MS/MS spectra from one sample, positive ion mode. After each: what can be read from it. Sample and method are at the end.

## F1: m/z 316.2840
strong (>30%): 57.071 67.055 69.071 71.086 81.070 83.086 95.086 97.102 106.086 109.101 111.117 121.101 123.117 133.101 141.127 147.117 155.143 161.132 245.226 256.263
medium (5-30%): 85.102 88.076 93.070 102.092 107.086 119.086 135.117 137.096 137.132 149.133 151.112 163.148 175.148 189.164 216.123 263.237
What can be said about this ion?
Fragments: 109.101 C8H13+, 95.086 C7H11+, 81.070 C6H9+. Ion formula C18H38NO3+; adduct and structure open. Confidence 1.00. Retention 104 s. Energy setting: 35.

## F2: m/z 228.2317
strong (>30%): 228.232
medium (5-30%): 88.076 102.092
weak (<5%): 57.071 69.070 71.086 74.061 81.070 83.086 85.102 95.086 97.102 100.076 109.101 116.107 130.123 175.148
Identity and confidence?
Main product ions: 116.107 C6H14NO+, 102.092 C5H12NO+, 88.076 C4H10NO+, 74.061 C3H8NO+. Ion formula C14H30NO+; adduct and structure open. Confidence 1.00. Retention 101 s. Energy setting: 35.

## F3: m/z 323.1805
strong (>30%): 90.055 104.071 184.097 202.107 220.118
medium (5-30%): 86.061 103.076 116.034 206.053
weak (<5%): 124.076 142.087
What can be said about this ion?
Fragment formulas: 220.118 C9H18NO5+, 90.055 C3H8NO2+. Formula C13H26N2O7 ([M+H]+), rings plus double bonds: 2. No structure assigned. Retention 213 s. Energy setting: 35.

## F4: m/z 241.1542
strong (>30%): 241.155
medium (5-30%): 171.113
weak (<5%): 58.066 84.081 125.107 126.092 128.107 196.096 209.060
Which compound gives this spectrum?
Fragments: 171.113 C8H15N2O2+, 125.107 C7H13N2+, 58.066 C3H8N+. Best ion formula, uncertain: C12H21N2O3+. Confidence 0.78. Retention 242 s. Energy setting: 35.

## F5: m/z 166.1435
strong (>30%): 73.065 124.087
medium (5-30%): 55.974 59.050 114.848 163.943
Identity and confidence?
Ion formula C7H20NO3+; adduct and structure open. Another ion of the same compound would help confirm this. Confidence 0.97. Retention 63 s. Energy setting: 35.

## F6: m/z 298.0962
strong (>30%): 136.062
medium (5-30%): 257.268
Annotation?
Ion formula C11H16N5O3S+; adduct and structure open. Confidence 0.92. Retention 206 s. Energy setting: 35.
Candidates for C11H15N5O3S [M+H]+, with the chance of each: 5'-methylthioadenosine, CSCC1OC(n2cnc3c(N)ncnc32)C(O)C1O (0.27); none of these (0.73)

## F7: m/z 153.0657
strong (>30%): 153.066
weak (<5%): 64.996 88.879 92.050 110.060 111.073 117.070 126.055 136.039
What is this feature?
Assigned ions: 136.039 C7H6NO2+, 126.055 C6H8NO2+, 110.060 C6H8NO+. C7H9N2O2+; most likely C7H8N2O2 as [M+H]+. No structure assigned. Confidence 0.88. Retention 183 s. Energy setting: 35.
Candidates, with the chance of each: N1-Methyl-2-pyridone-5-carboxamide, Cn1cc(C(N)=O)ccc1=O as [M+H]+ (0.46); 5-hydroxy-1-methylpyridin-1-ium-3-carboxamide, C[n+]1cc(O)cc(C(N)=O)c1 as [M]+ (0.05); none of these (0.49)

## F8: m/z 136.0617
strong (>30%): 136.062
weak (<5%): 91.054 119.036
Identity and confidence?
Ion formula C5H6N5+; adduct and structure open. Confidence 1.00. Retention 248 s. Energy setting: 35.

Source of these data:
Organism: Mus musculus
MS platform: Thermo Q Exactive Orbitrap
Preparation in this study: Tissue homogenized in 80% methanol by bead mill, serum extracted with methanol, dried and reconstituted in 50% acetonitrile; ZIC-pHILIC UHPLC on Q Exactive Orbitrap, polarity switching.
Run details: time: embryonic day 18; health: normal pregnancy (euglycemic); treatment: 13C-glucose infusion of dam for 3 hours; genotype: wild type dam; material: fetal brain
Project: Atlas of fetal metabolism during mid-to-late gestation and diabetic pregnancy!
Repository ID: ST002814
